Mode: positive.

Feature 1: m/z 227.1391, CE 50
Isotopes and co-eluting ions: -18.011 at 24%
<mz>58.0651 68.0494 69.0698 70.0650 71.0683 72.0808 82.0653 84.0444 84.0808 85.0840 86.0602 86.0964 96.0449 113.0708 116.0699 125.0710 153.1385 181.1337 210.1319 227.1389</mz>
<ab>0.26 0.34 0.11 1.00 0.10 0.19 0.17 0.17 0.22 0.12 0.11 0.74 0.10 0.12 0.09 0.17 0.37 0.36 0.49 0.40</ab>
<ion>"C3H8N+ (C8H11NO3 lost)" "C4H6N+ (C7H13NO3 lost)" "C5H9+ (C6H10N2O3 lost)" "C4H8N+ (C7H11NO3 lost)" "" "C4H10N+ (C7H9NO3 lost)" "C5H8N+ (C6H11NO3 lost)" "C4H6NO+ (C7H13NO2 lost)" "C5H10N+ (C6H9NO3 lost)" "" "C4H8NO+ (C7H11NO2 lost)" "C5H12N+ (C6H7NO3 lost)" "C5H6NO+ (C6H13NO2 lost)" "C5H9N2O+ (C6H10O2 lost)" "C5H10NO2+ (C6H9NO lost)" "C6H9N2O+ (C5H10O2 lost)" "C9H17N2+ (C2H2O3 lost)" "C10H17N2O+ (CH2O2 lost)" "" "C11H19N2O3+ (precursor)"</ion>
What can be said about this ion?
Likely formula C11H18N2O3 ([M+H]+, ion C11H19N2O3+). Likely class: Carboxylic acids and derivatives. Estimated probability 0.98. Elutes at 238 s.
Chance of each structure for C11H18N2O3 [M+H]+: cyclo(2-Hydroxy-Pro-Leu), CC(C)CC1NC(=O)C2(O)CCCN2C1=O (0.12); CCC(C)C1(O)NC(=O)C2CCCN2C1=O (0.05); CC(C)CC1NC(=O)C2C(O)CCN2C1=O (0.05); CCC(C)C1NC(=O)C2CCC(O)N2C1=O (0.04); not listed (0.74)

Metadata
Source: Escherichia coli
Mass spectrometer: Thermo Orbitrap Exploris 240
Strain: clinical isolate
Material: culture supernatant
Dose: 4x MIC
Time: 0 h
Study: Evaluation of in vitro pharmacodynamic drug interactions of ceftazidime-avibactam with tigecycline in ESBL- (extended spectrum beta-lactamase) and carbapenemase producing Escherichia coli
